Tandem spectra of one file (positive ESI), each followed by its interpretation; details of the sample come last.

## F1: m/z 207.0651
91.055 0.153 (C7H7+)
93.034 0.094 (C6H5O+)
93.070 0.094 (C7H9+)
95.049 0.083 (C6H7O+)
99.044 0.048 (C5H7O2+)
103.054 0.053 (C8H7+)
105.070 0.047 (C8H9+)
106.042 0.188 (C7H6O+•)
107.086 0.084 (C8H11+)
109.065 0.055 (C7H9O+)
119.049 0.216 (C8H7O+)
119.086 0.043 (C9H11+)
121.065 0.299 (C8H9O+)
121.101 0.046
123.044 0.047 (C7H7O2+)
123.080 0.086
125.060 0.079 (C7H9O2+)
125.096 0.070
133.101 0.049
136.052 0.073 (C8H8O2+•)
147.044 0.238 (C9H7O2+)
147.116 0.040
149.023 0.050 (C8H5O3+)
149.060 0.433 (C9H9O2+)
149.096 0.203
151.075 0.188 (C9H11O2+)
153.091 0.093
164.047 0.262 (C9H8O3+•)
174.031 0.044 (C10H6O3+•)
177.054 0.192 (C10H9O3+)
179.070 0.339 (C10H11O3+)
180.074 0.045
181.086 0.084
189.127 0.050
192.041 0.122 (C10H8O4+•)
207.065 1.000 (C11H11O4+ (precursor))
Result: Composition C11H11O4+; not identified further. It comes off at 215 s.

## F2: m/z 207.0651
91.055 0.134 (C7H7+)
93.034 0.077 (C6H5O+)
93.070 0.073 (C7H9+)
95.049 0.058 (C6H7O+)
99.044 0.028 (C5H7O2+)
103.054 0.047 (C8H7+)
105.070 0.032 (C8H9+)
106.042 0.147 (C7H6O+•)
107.086 0.029 (C8H11+)
109.065 0.034 (C7H9O+)
119.049 0.209 (C8H7O+)
121.065 0.232 (C8H9O+)
123.044 0.038 (C7H7O2+)
123.080 0.054
125.060 0.058 (C7H9O2+)
133.065 0.031 (C9H9O+)
133.101 0.027
134.036 0.027
136.052 0.070 (C8H8O2+•)
137.060 0.033 (C8H9O2+)
147.044 0.238 (C9H7O2+)
148.048 0.028
149.023 0.049 (C8H5O3+)
149.060 0.359 (C9H9O2+)
149.096 0.072
151.075 0.167 (C9H11O2+)
153.091 0.066
164.047 0.253 (C9H8O3+•)
165.050 0.032
174.031 0.043 (C10H6O3+•)
177.054 0.157 (C10H9O3+)
179.070 0.327 (C10H11O3+)
180.073 0.045
181.086 0.066
192.041 0.112 (C10H8O4+•)
207.065 1.000 (C11H11O4+ (precursor))
Result: Composition C11H11O4+; not identified further. It comes off at 221 s.

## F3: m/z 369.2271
79.055 0.173 (C6H7+)
81.070 0.495 (C6H9+)
83.086 0.324 (C6H11+)
93.071 0.211
95.050 0.123 (C6H7O+)
95.087 0.521
97.065 0.133 (C6H9O+)
97.102 0.584 (C7H13+)
99.044 0.437 (C5H7O2+)
99.081 0.117 (C6H11O+)
101.060 0.243 (C5H9O2+)
107.086 0.356 (C8H11+)
109.065 0.146 (C7H9O+)
109.103 0.207
111.082 0.224
119.087 0.181
121.101 0.132
123.082 0.162
125.096 0.979
127.076 0.149 (C7H11O2+)
133.101 0.121
135.082 0.145
143.107 0.146 (C8H15O2+)
149.098 0.120
153.091 0.308
163.114 0.104
165.091 0.165 (C10H13O2+)
167.073 0.155
167.107 0.104 (C10H15O2+)
171.102 0.161 (C9H15O3+)
175.099 0.150
183.104 0.110
189.112 0.784 (C9H17O4+)
209.120 0.209
227.131 0.145
369.227 1.000 (C20H33O6+ (precursor))
Result: Composition C20H33O6+; not identified further. It comes off at 227 s.

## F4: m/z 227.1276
79.055 0.106 (C6H7+)
81.070 0.246 (C6H9+)
83.086 0.188 (C6H11+)
85.066 0.108
93.070 0.170 (C7H9+)
95.086 0.190 (C7H11+)
97.065 0.093 (C6H9O+)
97.102 0.311 (C7H13+)
99.044 0.173 (C5H7O2+)
99.081 0.218 (C6H11O+)
107.086 0.296 (C8H11+)
109.101 0.687 (C8H13+)
111.082 0.111
119.087 0.079
121.101 0.155
123.081 0.269
125.096 0.505
127.075 0.075 (C7H11O2+)
127.112 0.232 (C8H15O+)
131.086 0.071 (C10H11+)
133.101 0.126
135.080 0.103
149.096 0.075
149.132 0.168 (C11H17+)
151.112 0.259 (C10H15O+)
153.091 0.093
163.148 0.071
167.070 0.224 (C9H11O3+)
167.143 0.187
173.132 0.104
177.054 0.079
189.112 0.257 (C9H17O4+)
191.143 0.122
209.118 0.090 (C12H17O3+)
209.153 0.258
227.127 1.000 (C12H19O4+ (precursor))
Result: Composition C12H19O4+; not identified further. Possibly formed in the source. It comes off at 226 s.

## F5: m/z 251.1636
81.070 0.211 (C6H9+)
85.065 0.419 (C5H9O+)
93.070 0.762 (C7H9+)
95.050 0.166 (C6H7O+)
95.086 0.282 (C7H11+)
97.065 0.128 (C6H9O+)
99.044 0.328 (C5H7O2+)
99.081 0.142 (C6H11O+)
105.070 0.239 (C8H9+)
107.086 0.379 (C8H11+)
109.065 0.333 (C7H9O+)
109.103 0.163
111.081 0.459 (C7H11O+)
113.060 0.175 (C6H9O2+)
119.086 0.179 (C9H11+)
121.065 0.119 (C8H9O+)
121.101 0.140
123.080 0.532
125.060 0.132 (C7H9O2+)
125.096 0.576
133.101 0.698
135.080 0.235
145.101 0.161 (C11H13+)
147.117 0.193 (C11H15+)
149.096 0.169
151.112 0.500 (C10H15O+)
157.101 0.173 (C12H13+)
169.122 1.000 (C10H17O2+)
170.126 0.121
175.111 0.364 (C12H15O+)
193.122 0.152 (C12H17O2+)
197.119 0.132
209.117 0.232 (C12H17O3+)
215.146 0.143
233.153 0.336 (C15H21O2+)
251.163 0.584 (C15H23O3+ (precursor))
Result: Composition C15H23O3+; not identified further. It comes off at 230 s.

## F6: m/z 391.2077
81.070 0.068 (C6H9+)
83.050 0.054 (C5H7O+)
85.065 0.054 (C5H9O+)
93.070 0.079 (C7H9+)
95.050 0.076 (C6H7O+)
95.086 0.129 (C7H11+)
99.044 0.110 (C5H7O2+)
107.086 0.165 (C8H11+)
109.065 0.092 (C7H9O+)
109.101 0.057 (C8H13+)
111.081 0.056 (C7H11O+)
119.086 0.061 (C9H11+)
121.101 0.084
123.080 0.101
125.096 0.153
127.075 0.054 (C7H11O2+)
127.112 0.072 (C8H15O+)
133.101 0.060
135.080 0.073
137.096 0.056 (C9H13O+)
145.101 0.055 (C11H13+)
147.117 0.054 (C11H15+)
149.023 0.854 (C8H5O3+)
149.096 0.089
150.027 0.093
153.091 0.055
155.106 0.052 (C9H15O2+)
161.096 0.053 (C11H13O+)
163.111 0.065 (C11H15O+)
165.091 0.072 (C10H13O2+)
167.034 0.104 (C8H7O4+)
167.106 0.118 (C10H15O2+)
205.122 0.056 (C13H17O2+)
215.127 0.057 (C9H20NaO4+)
357.231 0.076
391.207 1.000 (C20H32NaO6+ (precursor))
Result: Composition C20H32NaO6+; not identified further. This ion alone may not settle the call. It comes off at 228 s.

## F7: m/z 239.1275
95.049 0.038
105.034 1.000 (C7H5O+)
106.037 0.094
163.075 0.932 (C10H11O2+)
164.078 0.129
Result: Ion C13H19O4+, likely [M+H]+ of C13H18O4; structure open. It comes off at 217 s.

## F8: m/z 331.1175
81.070 0.071 (C6H9+)
93.070 0.079 (C7H9+)
95.051 0.051
95.086 0.080 (C7H11+)
97.065 0.055 (C6H9O+)
99.044 0.059 (C5H7O2+)
107.086 0.064 (C8H11+)
109.065 0.061 (C7H9O+)
109.101 0.072 (C8H13+)
111.081 0.051 (C7H11O+)
121.065 0.059 (C8H9O+)
121.103 0.056
123.080 0.065
125.060 0.068 (C7H9O2+)
137.060 0.499 (C8H9O2+)
143.072 0.054
149.060 0.166 (C9H9O2+)
151.075 0.058 (C9H11O2+)
165.072 0.065
167.070 0.488 (C9H11O3+)
181.064 0.054 (C13H9O+)
183.083 0.101
211.075 0.149 (C14H11O2+)
212.082 0.051
225.091 0.059 (C15H13O2+)
228.078 0.060 (C14H12O3+•)
238.062 0.059 (C15H10O3+•)
239.069 0.055
243.101 0.066 (C15H15O3+)
251.164 0.057
253.086 0.062 (C16H13O3+)
256.073 0.057 (C15H12O4+•)
271.096 0.109 (C16H15O4+)
288.099 0.164 (C16H16O5+•)
303.122 0.054 (C17H19O5+)
331.117 1.000 (C18H19O6+ (precursor))
Result: Ion C18H19O6+, likely [M+H]+ of C18H18O6; structure open. It comes off at 219 s.

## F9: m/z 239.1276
105.034 1.000 (C7H5O+)
106.037 0.093
163.075 0.908 (C10H11O2+)
164.078 0.127
Result: Ion C13H19O4+, likely [M+H]+ of C13H18O4; structure open. It comes off at 223 s.

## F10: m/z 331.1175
81.070 0.060 (C6H9+)
83.050 0.048 (C5H7O+)
93.070 0.049 (C7H9+)
95.086 0.084 (C7H11+)
97.065 0.047 (C6H9O+)
99.044 0.047 (C5H7O2+)
107.086 0.047 (C8H11+)
109.065 0.053 (C7H9O+)
121.101 0.049
123.080 0.048
125.060 0.059 (C7H9O2+)
125.096 0.043
127.075 0.109 (C7H11O2+)
137.060 0.422 (C8H9O2+)
149.060 0.122 (C9H9O2+)
155.109 0.064
165.072 0.049
167.070 0.409 (C9H11O3+)
181.065 0.047 (C13H9O+)
183.080 0.084 (C13H11O+)
210.067 0.044 (C14H10O2+•)
211.075 0.113 (C14H11O2+)
225.091 0.052 (C15H13O2+)
228.078 0.044 (C14H12O3+•)
238.062 0.053 (C15H10O3+•)
239.070 0.048 (C15H11O3+)
243.101 0.054 (C15H15O3+)
251.164 0.098
253.086 0.048 (C16H13O3+)
256.072 0.055 (C15H12O4+•)
271.096 0.086 (C16H15O4+)
277.216 0.045
288.098 0.119 (C16H16O5+•)
299.091 0.042 (C17H15O5+)
303.122 0.048 (C17H19O5+)
331.117 1.000 (C18H19O6+ (precursor))
Result: Ion C18H19O6+, likely [M+H]+ of C18H18O6; structure open. It comes off at 225 s.

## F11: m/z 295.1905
81.070 0.248 (C6H9+)
85.065 0.173 (C5H9O+)
93.070 0.354 (C7H9+)
95.086 0.318 (C7H11+)
99.044 0.346 (C5H7O2+)
99.081 0.202 (C6H11O+)
107.049 0.164 (C7H7O+)
107.086 0.280 (C8H11+)
109.065 0.303 (C7H9O+)
109.101 0.202 (C8H13+)
111.081 0.169 (C7H11O+)
119.086 0.206 (C9H11+)
121.101 0.272
123.081 0.303
125.060 0.374 (C7H9O2+)
125.096 0.274
127.075 0.204 (C7H11O2+)
127.112 0.290 (C8H15O+)
131.049 0.461 (C9H7O+)
132.057 0.319 (C9H8O+•)
133.101 0.271
137.096 0.177 (C9H13O+)
151.112 0.230 (C10H15O+)
153.091 0.220
155.107 0.166 (C9H15O2+)
163.112 0.193 (C11H15O+)
167.106 0.186 (C10H15O2+)
191.106 0.212 (C12H15O2+)
209.117 1.000 (C12H17O3+)
210.120 0.175
211.075 0.462
237.091 0.390
253.090 0.167
253.126 0.409
277.184 0.213
295.193 0.216 (C17H27O4+ (precursor))
Result: Composition C17H27O4+; not identified further. It comes off at 216 s.

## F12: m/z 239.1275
105.034 1.000 (C7H5O+)
106.037 0.089
117.091 0.047 (C6H13O2+)
163.075 0.970 (C10H11O2+)
164.078 0.135
Result: Ion C13H19O4+, likely [M+H]+ of C13H18O4; structure open. Likely class: Benzene and substituted derivatives. It comes off at 228 s.

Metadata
Source given for the study: drinking fountain
Instrument: Q Exactive
Preparation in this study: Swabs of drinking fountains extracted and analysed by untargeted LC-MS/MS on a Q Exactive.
Setting: public drinking fountain
Material: drinking fountain swab
Study: Wide MS Course Human Habitat Group 5
